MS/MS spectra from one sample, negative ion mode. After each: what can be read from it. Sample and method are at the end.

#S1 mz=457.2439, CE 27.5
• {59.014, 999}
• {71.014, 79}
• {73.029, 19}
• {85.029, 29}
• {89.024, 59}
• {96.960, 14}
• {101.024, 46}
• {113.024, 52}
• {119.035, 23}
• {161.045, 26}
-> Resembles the [M+HCOO]- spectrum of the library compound (CC1=CC2C(CC1OC1OC(CO)C(O)C(O)C1O)C(C)CC(=O)C2C(C)C, m/z 443.2287); the precursor differs by +CH2. Ion C23H37O9-, neutral C22H36O7. Likely change: one more CH2 (methylated form or homolog). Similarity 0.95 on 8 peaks.
Fragment ions: 59.014 C2H3O2-; 71.014 C3H3O2-; 73.029 C3H5O2-; 85.029 C4H5O2-; 89.024 C3H5O3-; 101.024 C4H5O3-; 113.024 C5H5O3-; 161.045 C6H9O5-

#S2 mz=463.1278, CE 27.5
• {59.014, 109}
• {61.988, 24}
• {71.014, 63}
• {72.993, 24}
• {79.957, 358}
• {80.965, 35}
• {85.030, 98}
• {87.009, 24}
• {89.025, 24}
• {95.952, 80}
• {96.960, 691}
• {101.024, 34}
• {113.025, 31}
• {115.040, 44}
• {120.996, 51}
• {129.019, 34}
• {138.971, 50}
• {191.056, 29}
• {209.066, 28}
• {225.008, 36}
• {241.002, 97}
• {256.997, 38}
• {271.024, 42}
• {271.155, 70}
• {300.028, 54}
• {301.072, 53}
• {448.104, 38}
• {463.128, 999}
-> C19H27O11S-; most likely C19H28O11S as [M-H]-. No structure assigned.
Fragment ions: 59.014 C2H3O2-; 71.014 C3H3O2-; 80.965 HO3S-; 85.030 C4H5O2-; 96.960 HO4S-; 101.024 C4H5O3-; 113.025 C5H5O3-; 115.040 C5H7O3-; 120.996 C3H5O3S-; 129.019 C5H5O4-; 138.971 C2H3O5S-; 191.056 C7H11O6-; 209.066 C7H13O7-; 225.008 C6H9O7S-; 241.002 C6H9O8S-; 301.072 C16H13O6- (C3H14O5S lost); 463.128 C19H27O11S- precursor

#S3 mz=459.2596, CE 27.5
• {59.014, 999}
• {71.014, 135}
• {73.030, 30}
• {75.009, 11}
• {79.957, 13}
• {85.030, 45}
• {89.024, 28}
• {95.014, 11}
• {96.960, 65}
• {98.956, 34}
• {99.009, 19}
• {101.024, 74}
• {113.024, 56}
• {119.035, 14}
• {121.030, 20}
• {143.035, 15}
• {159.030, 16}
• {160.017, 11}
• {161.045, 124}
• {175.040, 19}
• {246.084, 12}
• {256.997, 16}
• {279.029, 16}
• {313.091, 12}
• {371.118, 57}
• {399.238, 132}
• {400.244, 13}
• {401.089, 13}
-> Ion formula C23H39O9-; adduct and structure open.
Fragment ions: 59.014 C2H3O2-; 71.014 C3H3O2-; 85.030 C4H5O2-; 101.024 C4H5O3-; 113.024 C5H5O3-; 161.045 C6H9O5-

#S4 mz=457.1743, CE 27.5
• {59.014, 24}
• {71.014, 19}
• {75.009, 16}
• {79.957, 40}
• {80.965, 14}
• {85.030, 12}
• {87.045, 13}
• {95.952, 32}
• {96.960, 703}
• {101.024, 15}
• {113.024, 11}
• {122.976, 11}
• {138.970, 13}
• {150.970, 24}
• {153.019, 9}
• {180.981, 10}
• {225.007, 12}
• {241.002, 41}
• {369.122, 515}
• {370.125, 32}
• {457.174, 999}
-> C18H33O11S-; most likely C18H34O11S as [M-H]-. No structure assigned.
Fragment ions: 96.960 HO4S-; 241.002 C6H9O8S-; 457.174 C18H33O11S- precursor

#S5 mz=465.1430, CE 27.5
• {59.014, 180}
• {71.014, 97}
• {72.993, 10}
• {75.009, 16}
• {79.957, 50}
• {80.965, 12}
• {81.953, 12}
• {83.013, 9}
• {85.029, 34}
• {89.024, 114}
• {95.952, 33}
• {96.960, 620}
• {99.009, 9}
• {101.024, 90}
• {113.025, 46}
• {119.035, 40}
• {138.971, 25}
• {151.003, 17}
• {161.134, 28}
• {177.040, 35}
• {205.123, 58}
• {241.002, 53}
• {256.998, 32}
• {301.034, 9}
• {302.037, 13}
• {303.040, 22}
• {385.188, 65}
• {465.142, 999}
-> C19H29O11S-; most likely C19H30O11S as [M-H]-. No structure assigned.
Fragment ions: 59.014 C2H3O2-; 71.014 C3H3O2-; 85.029 C4H5O2-; 89.024 C3H5O3-; 96.960 HO4S-; 101.024 C4H5O3-; 113.025 C5H5O3-; 119.035 C4H7O4-; 138.971 C2H3O5S-; 161.134 C12H17-; 177.040 C6H9O6-; 205.123 C13H17O2-; 241.002 C6H9O8S-; 256.998 C6H9O9S-; 385.188 C19H29O8- (SO3 lost); 465.142 C19H29O11S- precursor

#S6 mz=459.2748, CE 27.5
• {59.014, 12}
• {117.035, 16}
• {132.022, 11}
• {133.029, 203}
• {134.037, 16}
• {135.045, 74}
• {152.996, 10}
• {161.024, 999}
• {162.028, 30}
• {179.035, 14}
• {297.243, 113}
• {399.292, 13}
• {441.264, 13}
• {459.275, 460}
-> C27H39O6-; most likely C27H40O6 as [M-H]-. No structure assigned.
Candidates for C27H40O6 [M-H]-, with the chance of each: O=C(O)CCCCCCCC=CCCCCCCCCOC(=O)C=Cc1ccc(O)c(O)c1 (in silico) (0.16); something else (0.84)
Fragment ions: 133.029 C8H5O2-; 135.045 C8H7O2-; 161.024 C9H5O3-; 459.275 C27H39O6- precursor

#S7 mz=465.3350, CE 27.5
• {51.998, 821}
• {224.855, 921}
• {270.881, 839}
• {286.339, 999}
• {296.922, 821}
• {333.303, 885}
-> Unknown.

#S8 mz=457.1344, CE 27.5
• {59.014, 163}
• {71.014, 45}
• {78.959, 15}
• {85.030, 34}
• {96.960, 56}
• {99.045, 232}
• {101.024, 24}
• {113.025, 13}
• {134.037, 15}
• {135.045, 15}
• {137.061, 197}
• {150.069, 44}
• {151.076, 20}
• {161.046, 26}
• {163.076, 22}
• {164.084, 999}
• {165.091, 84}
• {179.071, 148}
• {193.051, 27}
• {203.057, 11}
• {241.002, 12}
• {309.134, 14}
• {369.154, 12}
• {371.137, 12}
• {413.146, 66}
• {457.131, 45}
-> C20H25O12-; most likely C20H26O12 as [M-H]-. No structure assigned.
Fragment ions: 59.014 C2H3O2-; 71.014 C3H3O2-; 99.045 C5H7O2-; 137.061 C8H9O2-; 164.084 C10H12O2-•; 179.071 C10H11O3-; 413.146 C19H25O10- (CO2 lost); 457.131 C20H25O12- precursor

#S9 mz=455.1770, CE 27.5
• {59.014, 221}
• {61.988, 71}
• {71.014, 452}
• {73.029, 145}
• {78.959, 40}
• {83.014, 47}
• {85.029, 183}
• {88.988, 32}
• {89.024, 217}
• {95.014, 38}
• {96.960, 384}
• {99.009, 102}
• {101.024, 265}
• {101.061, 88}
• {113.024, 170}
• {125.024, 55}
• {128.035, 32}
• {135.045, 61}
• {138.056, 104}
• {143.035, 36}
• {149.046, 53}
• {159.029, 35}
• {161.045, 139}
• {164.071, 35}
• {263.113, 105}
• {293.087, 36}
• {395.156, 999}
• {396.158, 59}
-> Ion formula C18H31O13-; adduct and structure open.
Fragment ions: 59.014 C2H3O2-; 71.014 C3H3O2-; 73.029 C3H5O2-; 83.014 C4H3O2-; 85.029 C4H5O2-; 89.024 C3H5O3-; 99.009 C4H3O3-; 101.024 C4H5O3-; 101.061 C5H9O2-; 113.024 C5H5O3-; 125.024 C6H5O3-; 135.045 C8H7O2-; 149.046 C5H9O5-; 161.045 C6H9O5-; 395.156 C16H27O11- (C2H4O2 lost)

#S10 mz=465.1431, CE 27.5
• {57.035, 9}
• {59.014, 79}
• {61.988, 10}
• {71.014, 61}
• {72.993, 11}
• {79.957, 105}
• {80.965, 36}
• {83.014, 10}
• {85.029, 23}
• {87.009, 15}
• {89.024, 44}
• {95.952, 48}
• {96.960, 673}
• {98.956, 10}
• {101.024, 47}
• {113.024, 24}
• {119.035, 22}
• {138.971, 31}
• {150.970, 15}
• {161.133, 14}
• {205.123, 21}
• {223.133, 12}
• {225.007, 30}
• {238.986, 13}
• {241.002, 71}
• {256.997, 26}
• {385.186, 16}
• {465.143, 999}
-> C19H29O11S-; most likely C19H30O11S as [M-H]-. No structure assigned.
Fragment ions: 59.014 C2H3O2-; 71.014 C3H3O2-; 80.965 HO3S-; 89.024 C3H5O3-; 96.960 HO4S-; 101.024 C4H5O3-; 138.971 C2H3O5S-; 225.007 C6H9O7S-; 241.002 C6H9O8S-; 465.143 C19H29O11S- precursor

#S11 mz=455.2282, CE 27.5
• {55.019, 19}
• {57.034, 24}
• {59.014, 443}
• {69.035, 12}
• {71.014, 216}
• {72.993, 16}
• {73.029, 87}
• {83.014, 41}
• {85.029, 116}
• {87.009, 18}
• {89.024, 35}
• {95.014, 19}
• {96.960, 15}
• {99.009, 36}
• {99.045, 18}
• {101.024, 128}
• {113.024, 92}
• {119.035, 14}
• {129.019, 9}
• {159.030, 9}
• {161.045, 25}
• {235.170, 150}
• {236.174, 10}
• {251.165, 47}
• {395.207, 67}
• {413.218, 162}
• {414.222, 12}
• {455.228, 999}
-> Ion formula C23H35O9-; adduct and structure open.
Fragment ions: 55.019 C3H3O-; 57.034 C3H5O-; 59.014 C2H3O2-; 71.014 C3H3O2-; 73.029 C3H5O2-; 83.014 C4H3O2-; 85.029 C4H5O2-; 87.009 C3H3O3-; 89.024 C3H5O3-; 95.014 C5H3O2-; 99.009 C4H3O3-; 99.045 C5H7O2-; 101.024 C4H5O3-; 113.024 C5H5O3-; 161.045 C6H9O5-; 235.170 C15H23O2-; 251.165 C15H23O3-; 455.228 C23H35O9- precursor

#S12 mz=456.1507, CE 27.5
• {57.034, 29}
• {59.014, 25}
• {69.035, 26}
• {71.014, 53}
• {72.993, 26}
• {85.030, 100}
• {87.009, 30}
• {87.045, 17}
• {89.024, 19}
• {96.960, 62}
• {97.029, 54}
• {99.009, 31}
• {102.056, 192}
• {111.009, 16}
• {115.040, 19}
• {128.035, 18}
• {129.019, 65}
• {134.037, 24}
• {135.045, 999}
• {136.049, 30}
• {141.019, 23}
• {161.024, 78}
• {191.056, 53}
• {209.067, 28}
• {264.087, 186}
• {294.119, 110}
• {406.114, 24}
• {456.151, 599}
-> C20H26NO11-; most likely C20H27NO11 as [M-H]-. No structure assigned.
Fragment ions: 71.014 C3H3O2-; 85.030 C4H5O2-; 97.029 C5H5O2-; 102.056 C4H8NO2-; 129.019 C5H5O4-; 135.045 C8H7O2-; 161.024 C9H5O3-; 191.056 C7H11O6-; 264.087 C13H14NO5- (C7H12O6 lost); 294.119 C11H20NO8- (C9H6O3 lost); 456.151 C20H26NO11- precursor

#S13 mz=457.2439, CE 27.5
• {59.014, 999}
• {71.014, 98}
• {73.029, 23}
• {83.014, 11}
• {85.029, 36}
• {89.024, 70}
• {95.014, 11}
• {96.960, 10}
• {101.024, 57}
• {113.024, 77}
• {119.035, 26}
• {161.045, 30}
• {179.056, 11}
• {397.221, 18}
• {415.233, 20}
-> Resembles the [M+HCOO]- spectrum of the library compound (CC1=CC2C(CC1OC1OC(CO)C(O)C(O)C1O)C(C)CC(=O)C2C(C)C, m/z 443.2287); the precursor differs by +CH2. Formula C22H36O7, [M+HCOO]-. Probably one more CH2 (methylated form or homolog); the site is not known. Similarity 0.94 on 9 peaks.
Fragment ions: 59.014 C2H3O2-; 71.014 C3H3O2-; 73.029 C3H5O2-; 85.029 C4H5O2-; 89.024 C3H5O3-; 101.024 C4H5O3-; 113.024 C5H5O3-; 161.045 C6H9O5-

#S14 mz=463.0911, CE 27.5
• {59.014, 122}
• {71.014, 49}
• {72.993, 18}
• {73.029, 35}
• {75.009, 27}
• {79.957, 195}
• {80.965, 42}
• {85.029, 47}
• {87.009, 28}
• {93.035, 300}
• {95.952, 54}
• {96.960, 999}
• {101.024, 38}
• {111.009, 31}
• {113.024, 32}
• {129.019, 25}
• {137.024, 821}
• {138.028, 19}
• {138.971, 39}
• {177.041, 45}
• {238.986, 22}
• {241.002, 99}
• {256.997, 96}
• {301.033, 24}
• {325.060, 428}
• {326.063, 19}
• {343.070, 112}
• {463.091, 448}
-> Ion formula C18H23O12S-; adduct and structure open.
Fragment ions: 59.014 C2H3O2-; 71.014 C3H3O2-; 80.965 HO3S-; 85.029 C4H5O2-; 93.035 C6H5O-; 96.960 HO4S-; 137.024 C7H5O3-; 177.041 C6H9O6-; 256.997 C6H9O9S-; 325.060 C11H17O9S- (C7H6O3 lost); 343.070 C11H19O10S- (C7H4O2 lost); 463.091 C18H23O12S- precursor

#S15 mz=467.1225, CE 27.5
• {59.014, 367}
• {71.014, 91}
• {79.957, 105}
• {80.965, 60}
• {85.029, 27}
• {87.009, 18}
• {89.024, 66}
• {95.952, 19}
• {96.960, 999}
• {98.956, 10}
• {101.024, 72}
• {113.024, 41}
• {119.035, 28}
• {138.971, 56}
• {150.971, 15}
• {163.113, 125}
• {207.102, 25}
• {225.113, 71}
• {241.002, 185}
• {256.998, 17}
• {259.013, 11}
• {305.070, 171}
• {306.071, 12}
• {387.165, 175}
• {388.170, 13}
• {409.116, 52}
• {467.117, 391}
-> C18H27O12S-; most likely C18H28O12S as [M-H]-. No structure assigned. Likely class: Fatty Acyls.
Fragment ions: 59.014 C2H3O2-; 71.014 C3H3O2-; 80.965 HO3S-; 89.024 C3H5O3-; 96.960 HO4S-; 101.024 C4H5O3-; 113.024 C5H5O3-; 138.971 C2H3O5S-; 163.113 C11H15O-; 225.113 C12H17O4-; 241.002 C6H9O8S-; 305.070 C12H17O7S- (C6H10O5 lost)

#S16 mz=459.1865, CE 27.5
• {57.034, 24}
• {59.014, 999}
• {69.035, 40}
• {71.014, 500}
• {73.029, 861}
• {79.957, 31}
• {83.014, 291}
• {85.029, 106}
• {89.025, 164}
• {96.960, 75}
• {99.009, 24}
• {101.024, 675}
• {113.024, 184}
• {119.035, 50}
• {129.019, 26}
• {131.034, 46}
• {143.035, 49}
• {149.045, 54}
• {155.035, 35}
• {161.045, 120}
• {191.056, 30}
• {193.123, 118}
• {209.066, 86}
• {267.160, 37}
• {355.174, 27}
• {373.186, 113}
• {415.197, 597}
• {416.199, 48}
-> C21H31O11-; most likely C21H32O11 as [M-H]-. No structure assigned.
Fragment ions: 59.014 C2H3O2-; 69.035 C4H5O-; 71.014 C3H3O2-; 73.029 C3H5O2-; 83.014 C4H3O2-; 85.029 C4H5O2-; 89.025 C3H5O3-; 101.024 C4H5O3-; 113.024 C5H5O3-; 119.035 C4H7O4-; 131.034 C5H7O4-; 143.035 C6H7O4-; 149.045 C5H9O5-; 161.045 C6H9O5-

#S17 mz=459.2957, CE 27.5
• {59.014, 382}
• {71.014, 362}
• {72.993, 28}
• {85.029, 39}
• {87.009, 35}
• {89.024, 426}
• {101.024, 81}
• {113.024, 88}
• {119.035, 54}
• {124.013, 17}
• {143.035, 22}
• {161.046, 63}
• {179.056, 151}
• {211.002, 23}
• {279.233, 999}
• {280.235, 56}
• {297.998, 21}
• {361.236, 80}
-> C24H43O8-; most likely C24H44O8 as [M-H]-. No structure assigned.
Candidates for C24H44O8 [M-H]-, with the chance of each: CCCCCCCCC=CCCCCCC(CC(=O)O)OC1OC(CO)C(O)C(O)C1O (0.07); CCCCCCC(CC=CCCCCCCCC(=O)O)OC1OC(CO)C(O)C(O)C1O (in silico) (0.06); CCCCCC=CCC=CCCCCCCCC(=O)OC(O)C(O)C(O)C(O)C(O)CO (0.05); CCCCCCCCC=CC(CCCCCCC(=O)O)OC1OC(CO)C(O)C(O)C1O (in silico) (0.03); something else (0.79)
Fragment ions: 59.014 C2H3O2-; 71.014 C3H3O2-; 89.024 C3H5O3-; 101.024 C4H5O3-; 113.024 C5H5O3-; 119.035 C4H7O4-; 161.046 C6H9O5-; 179.056 C6H11O6-; 279.233 C18H31O2- (C6H12O6 lost)

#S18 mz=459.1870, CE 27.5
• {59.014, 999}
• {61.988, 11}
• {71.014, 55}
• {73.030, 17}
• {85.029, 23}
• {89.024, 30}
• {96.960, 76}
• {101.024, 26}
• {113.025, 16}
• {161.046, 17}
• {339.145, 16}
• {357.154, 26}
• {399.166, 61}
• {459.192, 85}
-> Ion formula C21H31O11-; adduct and structure open.
Fragment ions: 59.014 C2H3O2-; 71.014 C3H3O2-; 399.166 C19H27O9- (C2H4O2 lost); 459.192 C21H31O11- precursor

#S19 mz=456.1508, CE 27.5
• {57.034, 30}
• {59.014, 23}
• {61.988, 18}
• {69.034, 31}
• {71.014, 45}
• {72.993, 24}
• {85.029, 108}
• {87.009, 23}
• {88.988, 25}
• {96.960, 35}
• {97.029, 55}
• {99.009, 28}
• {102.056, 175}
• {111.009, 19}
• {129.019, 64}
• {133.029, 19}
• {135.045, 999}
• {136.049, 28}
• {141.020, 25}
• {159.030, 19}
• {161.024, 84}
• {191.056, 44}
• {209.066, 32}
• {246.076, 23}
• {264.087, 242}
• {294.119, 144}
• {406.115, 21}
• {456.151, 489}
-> C20H26NO11-; most likely C20H27NO11 as [M-H]-. No structure assigned.
Fragment ions: 71.014 C3H3O2-; 85.029 C4H5O2-; 97.029 C5H5O2-; 102.056 C4H8NO2-; 129.019 C5H5O4-; 135.045 C8H7O2-; 161.024 C9H5O3-; 191.056 C7H11O6-; 294.119 C11H20NO8- (C9H6O3 lost); 456.151 C20H26NO11- precursor

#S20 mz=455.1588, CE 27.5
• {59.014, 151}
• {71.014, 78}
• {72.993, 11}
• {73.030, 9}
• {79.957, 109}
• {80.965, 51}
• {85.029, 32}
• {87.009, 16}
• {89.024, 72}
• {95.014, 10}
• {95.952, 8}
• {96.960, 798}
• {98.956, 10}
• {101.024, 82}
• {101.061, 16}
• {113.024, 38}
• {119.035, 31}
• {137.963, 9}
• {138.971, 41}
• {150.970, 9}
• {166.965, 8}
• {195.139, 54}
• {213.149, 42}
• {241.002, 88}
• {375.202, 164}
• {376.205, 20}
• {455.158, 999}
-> C18H31O11S-; most likely C18H32O11S as [M-H]-. No structure assigned.
Fragment ions: 59.014 C2H3O2-; 71.014 C3H3O2-; 80.965 HO3S-; 85.029 C4H5O2-; 89.024 C3H5O3-; 96.960 HO4S-; 101.024 C4H5O3-; 113.024 C5H5O3-; 138.971 C2H3O5S-; 195.139 C12H19O2-; 213.149 C12H21O3-; 241.002 C6H9O8S-; 455.158 C18H31O11S- precursor

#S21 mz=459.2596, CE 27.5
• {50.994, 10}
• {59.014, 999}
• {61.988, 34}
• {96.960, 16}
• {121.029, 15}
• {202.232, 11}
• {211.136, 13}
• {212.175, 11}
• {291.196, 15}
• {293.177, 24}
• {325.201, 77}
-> Unknown.

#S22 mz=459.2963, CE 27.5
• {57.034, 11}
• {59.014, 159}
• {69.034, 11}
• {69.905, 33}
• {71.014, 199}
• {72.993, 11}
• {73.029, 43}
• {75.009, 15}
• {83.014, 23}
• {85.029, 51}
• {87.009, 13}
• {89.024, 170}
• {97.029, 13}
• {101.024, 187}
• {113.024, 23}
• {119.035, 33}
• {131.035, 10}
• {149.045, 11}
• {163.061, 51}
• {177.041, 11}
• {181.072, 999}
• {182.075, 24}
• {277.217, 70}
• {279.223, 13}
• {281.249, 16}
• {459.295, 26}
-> C24H43O8-; most likely C24H44O8 as [M-H]-. No structure assigned.
Fragment ions: 59.014 C2H3O2-; 71.014 C3H3O2-; 73.029 C3H5O2-; 85.029 C4H5O2-; 89.024 C3H5O3-; 101.024 C4H5O3-; 163.061 C6H11O5-; 181.072 C6H13O6-; 459.295 C24H43O8- precursor

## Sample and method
Study organism: Bassia scoparia
MS platform: Q Exactive
Study: Reference metabolome of Bassia scoparia, several tissues, redundant spectra removed
